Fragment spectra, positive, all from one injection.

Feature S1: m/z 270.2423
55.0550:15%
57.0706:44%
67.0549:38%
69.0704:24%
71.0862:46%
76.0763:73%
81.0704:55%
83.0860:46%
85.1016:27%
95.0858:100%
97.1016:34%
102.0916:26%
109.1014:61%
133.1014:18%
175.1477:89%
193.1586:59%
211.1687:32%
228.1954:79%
The ion is C16H32NO2+. Estimated probability 0.90. It comes off at 5.4 min.
Peak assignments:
- 228.1954 = C13H26NO2+
- 193.1586 = C13H21O+
- 175.1477 = C13H19+
- 133.1014 = C10H13+
- 109.1014 = C8H13+
- 102.0916 = C5H12NO+
- 97.1016 = C7H13+
- 95.0858 = C7H11+
- 85.1016 = C6H13+
- 83.0860 = C6H11+
- 81.0704 = C6H9+
- 76.0763 = C3H10NO+
- 71.0862 = C5H11+
- 69.0704 = C5H9+
- 67.0549 = C5H7+
- 57.0706 = C4H9+
- 55.0550 = C4H7+

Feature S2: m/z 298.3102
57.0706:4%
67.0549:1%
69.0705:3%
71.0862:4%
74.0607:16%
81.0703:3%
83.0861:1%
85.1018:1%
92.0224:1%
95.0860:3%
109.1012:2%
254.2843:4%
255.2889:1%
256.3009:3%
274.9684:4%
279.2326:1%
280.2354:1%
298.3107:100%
The ion is C19H40NO+. Estimated probability 1.00. It comes off at 7.4 min.
Peak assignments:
- 298.3107 = precursor
- 256.3009 = C17H38N+
- 254.2843 = C17H36N+
- 109.1012 = C8H13+
- 95.0860 = C7H11+
- 85.1018 = C6H13+
- 83.0861 = C6H11+
- 81.0703 = C6H9+
- 74.0607 = C3H8NO+
- 71.0862 = C5H11+
- 69.0705 = C5H9+
- 67.0549 = C5H7+
- 57.0706 = C4H9+

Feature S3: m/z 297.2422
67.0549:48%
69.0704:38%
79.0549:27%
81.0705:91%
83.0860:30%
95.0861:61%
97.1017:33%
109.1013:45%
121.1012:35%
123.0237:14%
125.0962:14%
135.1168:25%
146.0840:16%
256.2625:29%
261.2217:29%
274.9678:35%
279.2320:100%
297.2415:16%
The ion is C18H33O3+. Estimated probability 1.00. It comes off at 7.9 min.
Peak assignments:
- 297.2415 = precursor
- 279.2320 = C18H31O2+
- 261.2217 = C18H29O+
- 135.1168 = C10H15+
- 125.0962 = C8H13O+
- 121.1012 = C9H13+
- 109.1013 = C8H13+
- 97.1017 = C7H13+
- 95.0861 = C7H11+
- 83.0860 = C6H11+
- 81.0705 = C6H9+
- 79.0549 = C6H7+
- 69.0704 = C5H9+
- 67.0549 = C5H7+

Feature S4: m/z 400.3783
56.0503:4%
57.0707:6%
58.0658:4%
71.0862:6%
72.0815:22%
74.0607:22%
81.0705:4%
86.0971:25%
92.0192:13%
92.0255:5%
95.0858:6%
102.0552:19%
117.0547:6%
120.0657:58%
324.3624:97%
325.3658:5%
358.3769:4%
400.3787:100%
The ion is C24H50NO3+. Estimated probability 0.98. It comes off at 6.1 min.
Peak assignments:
- 400.3787 = precursor
- 324.3624 = C22H46N+
- 120.0657 = C4H10NO3+
- 117.0547 = C5H9O3+
- 102.0552 = C4H8NO2+
- 95.0858 = C7H11+
- 86.0971 = C5H12N+
- 81.0705 = C6H9+
- 74.0607 = C3H8NO+
- 72.0815 = C4H10N+
- 71.0862 = C5H11+
- 57.0707 = C4H9+

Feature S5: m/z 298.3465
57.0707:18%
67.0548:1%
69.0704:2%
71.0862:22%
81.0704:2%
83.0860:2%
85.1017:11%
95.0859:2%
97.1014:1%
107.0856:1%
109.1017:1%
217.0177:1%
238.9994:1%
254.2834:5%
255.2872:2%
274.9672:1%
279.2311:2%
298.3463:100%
The ion is C20H44N+. Estimated probability 0.96. It comes off at 6.8 min.
Peak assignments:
- 298.3463 = precursor
- 97.1014 = C7H13+
- 85.1017 = C6H13+
- 83.0860 = C6H11+
- 71.0862 = C5H11+
- 69.0704 = C5H9+
- 57.0707 = C4H9+

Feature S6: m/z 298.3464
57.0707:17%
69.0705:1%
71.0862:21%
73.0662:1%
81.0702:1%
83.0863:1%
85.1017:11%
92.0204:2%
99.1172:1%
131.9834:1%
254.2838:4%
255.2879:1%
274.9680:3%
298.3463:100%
The ion is C20H44N+. Likely class: Organonitrogen compounds. Estimated probability 1.00. It comes off at 5.9 min.
Peak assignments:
- 298.3463 = precursor
- 99.1172 = C7H15+
- 85.1017 = C6H13+
- 71.0862 = C5H11+
- 69.0705 = C5H9+
- 57.0707 = C4H9+

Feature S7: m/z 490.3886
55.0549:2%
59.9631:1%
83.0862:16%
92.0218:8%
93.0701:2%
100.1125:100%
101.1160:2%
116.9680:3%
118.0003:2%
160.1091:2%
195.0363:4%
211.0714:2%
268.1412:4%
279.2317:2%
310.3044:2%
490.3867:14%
The ion is C30H52NO4+. Likely class: Steroids and steroid derivatives. Estimated probability 0.99. It comes off at 5.9 min.
Peak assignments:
- 490.3867 = precursor
- 100.1125 = C6H14N+
- 83.0862 = C6H11+

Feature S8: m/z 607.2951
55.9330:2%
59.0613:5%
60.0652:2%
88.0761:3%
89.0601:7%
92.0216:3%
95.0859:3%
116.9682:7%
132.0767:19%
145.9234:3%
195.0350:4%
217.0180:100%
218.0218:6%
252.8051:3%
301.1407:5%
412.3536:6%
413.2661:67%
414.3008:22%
Unassigned. It comes off at 6.0 min.

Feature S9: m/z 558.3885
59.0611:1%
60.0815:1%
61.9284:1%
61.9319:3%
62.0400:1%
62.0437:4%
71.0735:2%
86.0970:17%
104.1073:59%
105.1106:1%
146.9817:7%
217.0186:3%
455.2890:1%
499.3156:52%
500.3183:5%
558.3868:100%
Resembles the [M+Na]+ spectrum of LPC O-18:0 (m/z 532.3737); the precursor differs by +C2H2. (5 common, 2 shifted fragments) That gives C28H58NO6P ([M+Na]+). Likely change: C2H2 more (two carbons and a double bond). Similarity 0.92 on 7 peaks. It comes off at 5.7 min.
Peak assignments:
- 558.3868 = precursor
- 499.3156 = C25H49NaO6P+
- 146.9817 = C2H5NaO4P+
- 104.1073 = C5H14NO+
- 86.0970 = C5H12N+
- 60.0815 = C3H10N+

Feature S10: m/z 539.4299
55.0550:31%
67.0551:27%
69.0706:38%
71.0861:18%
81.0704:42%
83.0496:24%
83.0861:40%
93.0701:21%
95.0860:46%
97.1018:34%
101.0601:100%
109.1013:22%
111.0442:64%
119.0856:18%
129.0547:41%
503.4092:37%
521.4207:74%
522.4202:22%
Precursor ion composition C32H59O6+; no structure assigned. It comes off at 6.1 min.
Peak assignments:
- 521.4207 = C32H57O5+
- 503.4092 = C32H55O4+
- 129.0547 = C6H9O3+
- 119.0856 = C9H11+
- 111.0442 = C6H7O2+
- 109.1013 = C8H13+
- 101.0601 = C5H9O2+
- 97.1018 = C7H13+
- 95.0860 = C7H11+
- 93.0701 = C7H9+
- 83.0861 = C6H11+
- 83.0496 = C5H7O+
- 81.0704 = C6H9+
- 71.0861 = C5H11+
- 69.0706 = C5H9+
- 67.0551 = C5H7+
- 55.0550 = C4H7+

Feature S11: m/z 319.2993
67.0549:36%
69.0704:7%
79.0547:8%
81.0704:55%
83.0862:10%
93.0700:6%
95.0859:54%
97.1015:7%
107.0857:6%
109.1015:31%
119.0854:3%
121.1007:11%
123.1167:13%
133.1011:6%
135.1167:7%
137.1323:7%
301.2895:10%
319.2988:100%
The ion is C22H39O+. Likely class: Fatty Acyls. Estimated probability 1.00. It comes off at 6.4 min.
Peak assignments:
- 319.2988 = precursor
- 301.2895 = C22H37+
- 137.1323 = C10H17+
- 135.1167 = C10H15+
- 133.1011 = C10H13+
- 123.1167 = C9H15+
- 121.1007 = C9H13+
- 119.0854 = C9H11+
- 109.1015 = C8H13+
- 107.0857 = C8H11+
- 97.1015 = C7H13+
- 95.0859 = C7H11+
- 93.0700 = C7H9+
- 83.0862 = C6H11+
- 81.0704 = C6H9+
- 79.0547 = C6H7+
- 69.0704 = C5H9+
- 67.0549 = C5H7+

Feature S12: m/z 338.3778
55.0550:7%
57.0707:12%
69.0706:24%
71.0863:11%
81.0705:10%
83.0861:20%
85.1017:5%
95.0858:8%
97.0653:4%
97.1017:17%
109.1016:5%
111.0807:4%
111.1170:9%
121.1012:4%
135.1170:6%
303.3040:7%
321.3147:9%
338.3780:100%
The ion is C23H48N+. Estimated probability 0.92. It comes off at 6.2 min.
Peak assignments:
- 338.3780 = precursor
- 111.1170 = C8H15+
- 109.1016 = C8H13+
- 97.1017 = C7H13+
- 95.0858 = C7H11+
- 85.1017 = C6H13+
- 83.0861 = C6H11+
- 81.0705 = C6H9+
- 71.0863 = C5H11+
- 69.0706 = C5H9+
- 57.0707 = C4H9+
- 55.0550 = C4H7+

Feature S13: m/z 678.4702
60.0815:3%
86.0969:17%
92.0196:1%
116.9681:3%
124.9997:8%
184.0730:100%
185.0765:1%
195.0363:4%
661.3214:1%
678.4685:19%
The ion is C35H69NO9P+. Likely class: Glycerophospholipids. Estimated probability 0.98. It comes off at 5.6 min.
Peak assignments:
- 678.4685 = precursor
- 184.0730 = C5H15NO4P+
- 124.9997 = C2H6O4P+
- 86.0969 = C5H12N+

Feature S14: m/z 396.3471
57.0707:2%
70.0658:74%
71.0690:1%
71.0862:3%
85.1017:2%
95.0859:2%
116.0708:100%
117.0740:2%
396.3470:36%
C24H46NO3+; most likely C24H45NO3 as [M+H]+. No structure assigned. Likely class: Carboxylic acids and derivatives. Estimated probability 0.94. It comes off at 7.6 min.
Candidates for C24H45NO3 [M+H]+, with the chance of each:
- 0.21 1-nonadecanoylpyrrolidine-2-carboxylic acid, CCCCCCCCCCCCCCCCCCC(=O)N1CCCC1C(=O)O (in silico)
- 0.79 other
Peak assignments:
- 396.3470 = precursor
- 116.0708 = C5H10NO2+
- 70.0658 = C4H8N+

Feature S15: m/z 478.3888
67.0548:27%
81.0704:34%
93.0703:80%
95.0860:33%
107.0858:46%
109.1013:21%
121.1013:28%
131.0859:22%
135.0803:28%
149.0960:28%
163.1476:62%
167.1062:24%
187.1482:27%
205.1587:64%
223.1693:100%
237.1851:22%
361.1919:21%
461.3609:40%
Best ion formula, uncertain: C29H52NO4+. Estimated probability 0.52. It comes off at 7.4 min.
Peak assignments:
- 237.1851 = C15H25O2+
- 223.1693 = C14H23O2+
- 205.1587 = C14H21O+
- 187.1482 = C14H19+
- 167.1062 = C10H15O2+
- 163.1476 = C12H19+
- 149.0960 = C10H13O+
- 135.0803 = C9H11O+
- 131.0859 = C10H11+
- 121.1013 = C9H13+
- 109.1013 = C8H13+
- 107.0858 = C8H11+
- 95.0860 = C7H11+
- 93.0703 = C7H9+
- 81.0704 = C6H9+
- 67.0548 = C5H7+

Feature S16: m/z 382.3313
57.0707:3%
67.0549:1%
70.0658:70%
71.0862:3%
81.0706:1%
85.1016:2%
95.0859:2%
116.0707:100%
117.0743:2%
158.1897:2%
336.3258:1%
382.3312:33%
C23H44NO3+; most likely C23H43NO3 as [M+H]+. No structure assigned. Likely class: Carboxylic acids and derivatives. Estimated probability 0.94. It comes off at 6.8 min.
Candidates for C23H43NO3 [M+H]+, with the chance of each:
- 0.43 N-Stearoyl proline, CCCCCCCCCCCCCCCCCC(=O)N1CCCC1C(=O)O
- 0.57 other
Peak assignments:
- 382.3312 = precursor
- 116.0707 = C5H10NO2+
- 70.0658 = C4H8N+

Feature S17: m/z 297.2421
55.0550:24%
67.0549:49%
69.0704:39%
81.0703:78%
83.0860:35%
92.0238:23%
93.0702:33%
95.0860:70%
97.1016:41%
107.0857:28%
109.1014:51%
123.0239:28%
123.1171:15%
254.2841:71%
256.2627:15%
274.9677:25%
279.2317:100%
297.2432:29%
The ion is C18H33O3+. Estimated probability 1.00. It comes off at 7.4 min.
Peak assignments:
- 297.2432 = precursor
- 279.2317 = C18H31O2+
- 123.1171 = C9H15+
- 109.1014 = C8H13+
- 107.0857 = C8H11+
- 97.1016 = C7H13+
- 95.0860 = C7H11+
- 93.0702 = C7H9+
- 83.0860 = C6H11+
- 81.0703 = C6H9+
- 69.0704 = C5H9+
- 67.0549 = C5H7+
- 55.0550 = C4H7+

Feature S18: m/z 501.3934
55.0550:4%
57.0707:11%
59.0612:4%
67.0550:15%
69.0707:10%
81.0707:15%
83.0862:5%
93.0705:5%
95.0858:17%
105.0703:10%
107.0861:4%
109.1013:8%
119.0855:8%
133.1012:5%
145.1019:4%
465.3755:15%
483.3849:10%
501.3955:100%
The ion is C32H53O4+. Estimated probability 0.97. It comes off at 5.9 min.
Peak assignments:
- 501.3955 = precursor
- 483.3849 = C32H51O3+
- 465.3755 = C32H49O2+
- 145.1019 = C11H13+
- 133.1012 = C10H13+
- 119.0855 = C9H11+
- 109.1013 = C8H13+
- 107.0861 = C8H11+
- 105.0703 = C8H9+
- 95.0858 = C7H11+
- 93.0705 = C7H9+
- 83.0862 = C6H11+
- 81.0707 = C6H9+
- 69.0707 = C5H9+
- 67.0550 = C5H7+
- 57.0707 = C4H9+
- 55.0550 = C4H7+

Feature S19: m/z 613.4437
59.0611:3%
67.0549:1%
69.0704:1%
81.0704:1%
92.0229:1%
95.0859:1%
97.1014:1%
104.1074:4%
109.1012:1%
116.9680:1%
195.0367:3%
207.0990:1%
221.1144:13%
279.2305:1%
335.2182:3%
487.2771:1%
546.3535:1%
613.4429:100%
The ion is C36H62NaO6+. This ion alone may not settle the call. Estimated probability 0.94. It comes off at 5.7 min.
Peak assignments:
- 613.4429 = precursor
- 279.2305 = C16H32NaO2+
- 221.1144 = C11H18NaO3+
- 207.0990 = C10H16NaO3+
- 109.1012 = C8H13+
- 97.1014 = C7H13+
- 95.0859 = C7H11+
- 81.0704 = C6H9+
- 69.0704 = C5H9+
- 67.0549 = C5H7+

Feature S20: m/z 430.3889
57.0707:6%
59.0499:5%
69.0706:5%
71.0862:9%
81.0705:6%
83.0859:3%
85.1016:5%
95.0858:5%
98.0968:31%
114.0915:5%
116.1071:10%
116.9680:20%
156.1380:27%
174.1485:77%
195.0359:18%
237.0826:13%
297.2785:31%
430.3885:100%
C25H52NO4+; most likely C25H51NO4 as [M+H]+. No structure assigned. Likely class: Fatty Acyls. Estimated probability 0.94. It comes off at 6.2 min.
Candidates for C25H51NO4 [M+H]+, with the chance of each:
- 0.19 CCCCCCCCCCCCCCCC(=O)OC(C)CN(CC(C)O)CC(C)O (in silico)
- 0.81 other
Peak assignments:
- 430.3885 = precursor
- 174.1485 = C9H20NO2+
- 156.1380 = C9H18NO+
- 116.1071 = C6H14NO+
- 114.0915 = C6H12NO+
- 98.0968 = C6H12N+
- 95.0858 = C7H11+
- 85.1016 = C6H13+
- 83.0859 = C6H11+
- 81.0705 = C6H9+
- 71.0862 = C5H11+
- 69.0706 = C5H9+
- 59.0499 = C3H7O+
- 57.0707 = C4H9+

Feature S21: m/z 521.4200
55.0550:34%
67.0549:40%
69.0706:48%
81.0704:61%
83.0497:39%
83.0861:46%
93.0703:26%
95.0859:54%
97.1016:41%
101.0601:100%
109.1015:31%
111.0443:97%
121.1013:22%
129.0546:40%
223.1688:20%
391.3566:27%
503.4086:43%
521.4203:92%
Best ion formula, uncertain: C32H57O5+. This ion alone may not settle the call. Estimated probability 0.66. It comes off at 7.0 min.
Peak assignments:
- 521.4203 = precursor
- 129.0546 = C6H9O3+
- 121.1013 = C9H13+
- 111.0443 = C6H7O2+
- 109.1015 = C8H13+
- 101.0601 = C5H9O2+
- 97.1016 = C7H13+
- 95.0859 = C7H11+
- 93.0703 = C7H9+
- 83.0861 = C6H11+
- 83.0497 = C5H7O+
- 81.0704 = C6H9+
- 69.0706 = C5H9+
- 67.0549 = C5H7+
- 55.0550 = C4H7+

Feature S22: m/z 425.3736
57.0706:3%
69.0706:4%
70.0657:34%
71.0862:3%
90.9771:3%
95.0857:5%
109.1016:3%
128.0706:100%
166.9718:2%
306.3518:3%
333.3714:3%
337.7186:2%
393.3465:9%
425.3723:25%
C25H49N2O3+; most likely C25H48N2O3 as [M+H]+. No structure assigned. Likely class: Carboxylic acids and derivatives. Estimated probability 0.95. It comes off at 7.9 min.
Candidates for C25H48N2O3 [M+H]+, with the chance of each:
- 0.16 CCCCCCCCCCCCCCCCCCNC(=O)C1CCCN1C(=O)OC (in silico)
- 0.84 other
Peak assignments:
- 425.3723 = precursor
- 128.0706 = C6H10NO2+
- 95.0857 = C7H11+
- 70.0657 = C4H8N+
- 69.0706 = C5H9+

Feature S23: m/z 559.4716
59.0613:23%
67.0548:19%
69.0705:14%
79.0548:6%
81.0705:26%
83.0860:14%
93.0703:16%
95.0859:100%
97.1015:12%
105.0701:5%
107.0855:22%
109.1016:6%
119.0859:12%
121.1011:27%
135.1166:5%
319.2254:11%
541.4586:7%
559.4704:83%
Best ion formula, uncertain: C36H63O4+. This ion alone may not settle the call. Estimated probability 0.79. It comes off at 6.9 min.
Peak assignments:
- 559.4704 = precursor
- 135.1166 = C10H15+
- 121.1011 = C9H13+
- 119.0859 = C9H11+
- 109.1016 = C8H13+
- 107.0855 = C8H11+
- 105.0701 = C8H9+
- 97.1015 = C7H13+
- 95.0859 = C7H11+
- 93.0703 = C7H9+
- 83.0860 = C6H11+
- 81.0705 = C6H9+
- 79.0548 = C6H7+
- 69.0705 = C5H9+
- 67.0548 = C5H7+

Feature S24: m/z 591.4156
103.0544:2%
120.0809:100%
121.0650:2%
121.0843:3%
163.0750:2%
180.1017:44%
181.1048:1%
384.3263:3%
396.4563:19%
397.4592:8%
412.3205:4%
C37H55N2O4+; most likely C37H54N2O4 as [M+H]+. No structure assigned. Likely class: Carboxylic acids and derivatives. Estimated probability 0.93. It comes off at 7.3 min.
Candidates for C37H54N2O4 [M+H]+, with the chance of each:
- 0.17 CCCCCCCCC=CCCCCCCCC(=O)NC(Cc1ccccc1)C(=O)NC(Cc1ccccc1)C(=O)OC (in silico)
- 0.83 other
Peak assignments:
- 180.1017 = C10H14NO2+
- 120.0809 = C8H10N+

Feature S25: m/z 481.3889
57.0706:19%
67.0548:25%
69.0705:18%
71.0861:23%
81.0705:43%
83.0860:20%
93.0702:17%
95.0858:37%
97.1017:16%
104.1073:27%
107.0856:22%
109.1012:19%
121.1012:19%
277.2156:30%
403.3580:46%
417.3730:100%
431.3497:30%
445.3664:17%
Formula only (level 4): C29H52O5, [M+H]+. It comes off at 5.5 min.
Peak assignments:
- 417.3730 = C28H49O2+
- 403.3580 = C27H47O2+
- 121.1012 = C9H13+
- 109.1012 = C8H13+
- 107.0856 = C8H11+
- 97.1017 = C7H13+
- 95.0858 = C7H11+
- 93.0702 = C7H9+
- 83.0860 = C6H11+
- 81.0705 = C6H9+
- 71.0861 = C5H11+
- 69.0705 = C5H9+
- 67.0548 = C5H7+
- 57.0706 = C4H9+

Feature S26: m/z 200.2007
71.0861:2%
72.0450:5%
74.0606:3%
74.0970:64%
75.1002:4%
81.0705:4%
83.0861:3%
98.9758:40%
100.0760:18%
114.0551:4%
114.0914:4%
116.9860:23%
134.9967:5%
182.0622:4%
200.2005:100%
C12H26NO+; most likely C12H25NO as [M+H]+. No structure assigned. Estimated probability 0.97. It comes off at 5.9 min.
Peak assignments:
- 200.2005 = precursor
- 114.0914 = C6H12NO+
- 100.0760 = C5H10NO+
- 83.0861 = C6H11+
- 81.0705 = C6H9+
- 74.0970 = C4H12N+
- 74.0606 = C3H8NO+
- 72.0450 = C3H6NO+

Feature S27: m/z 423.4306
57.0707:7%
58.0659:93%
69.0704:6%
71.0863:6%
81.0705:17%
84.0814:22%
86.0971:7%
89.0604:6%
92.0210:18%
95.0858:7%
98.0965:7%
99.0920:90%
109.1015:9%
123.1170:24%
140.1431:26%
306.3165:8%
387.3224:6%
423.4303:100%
C27H55N2O+; most likely C27H54N2O as [M+H]+. No structure assigned. Estimated probability 0.94. It comes off at 6.4 min.
Candidates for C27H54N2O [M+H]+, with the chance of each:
- 0.39 N-(2,2,6,6-tetramethylpiperidin-4-yl)octadecanamide, CCCCCCCCCCCCCCCCCC(=O)NC1CC(C)(C)NC(C)(C)C1
- 0.61 other
Peak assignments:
- 423.4303 = precursor
- 306.3165 = C21H40N+
- 140.1431 = C9H18N+
- 123.1170 = C9H15+
- 109.1015 = C8H13+
- 99.0920 = C5H11N2+
- 98.0965 = C6H12N+
- 95.0858 = C7H11+
- 86.0971 = C5H12N+
- 84.0814 = C5H10N+
- 81.0705 = C6H9+
- 71.0863 = C5H11+
- 69.0704 = C5H9+
- 58.0659 = C3H8N+
- 57.0707 = C4H9+

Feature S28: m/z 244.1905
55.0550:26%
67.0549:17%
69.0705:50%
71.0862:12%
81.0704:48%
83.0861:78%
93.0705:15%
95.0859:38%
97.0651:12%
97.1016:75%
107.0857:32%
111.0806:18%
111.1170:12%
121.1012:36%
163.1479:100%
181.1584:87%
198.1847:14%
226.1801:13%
C13H26NO3+; most likely C13H25NO3 as [M+H]+. No structure assigned. Likely class: Fatty Acyls. Estimated probability 0.91. It comes off at 5.6 min.
Candidates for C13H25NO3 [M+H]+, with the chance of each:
- 0.13 13-amino-13-oxotridecanoic acid, NC(=O)CCCCCCCCCCCC(=O)O (in silico)
- 0.87 other
Peak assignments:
- 226.1801 = C13H24NO2+
- 181.1584 = C12H21O+
- 163.1479 = C12H19+
- 121.1012 = C9H13+
- 111.1170 = C8H15+
- 111.0806 = C7H11O+
- 107.0857 = C8H11+
- 97.1016 = C7H13+
- 97.0651 = C6H9O+
- 95.0859 = C7H11+
- 93.0705 = C7H9+
- 83.0861 = C6H11+
- 81.0704 = C6H9+
- 71.0862 = C5H11+
- 69.0705 = C5H9+
- 67.0549 = C5H7+
- 55.0550 = C4H7+

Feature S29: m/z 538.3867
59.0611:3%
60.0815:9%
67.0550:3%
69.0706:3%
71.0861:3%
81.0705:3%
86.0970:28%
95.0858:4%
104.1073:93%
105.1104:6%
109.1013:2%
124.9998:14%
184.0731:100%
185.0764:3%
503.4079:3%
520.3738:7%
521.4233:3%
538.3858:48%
lysophosphatidylcholine; LPC 19:0; C27H56NO7P; [M+H]+. The spectrum gives chain length, not branching or attachment site. It comes off at 5.7 min.
Peak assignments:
- 538.3858 = precursor
- 184.0731 = C5H15NO4P+
- 124.9998 = C2H6O4P+
- 104.1073 = C5H14NO+
- 86.0970 = C5H12N+
- 60.0815 = C3H10N+

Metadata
Sample origin: Homo sapiens
Mass spectrometer: Q-Exactive MS
Study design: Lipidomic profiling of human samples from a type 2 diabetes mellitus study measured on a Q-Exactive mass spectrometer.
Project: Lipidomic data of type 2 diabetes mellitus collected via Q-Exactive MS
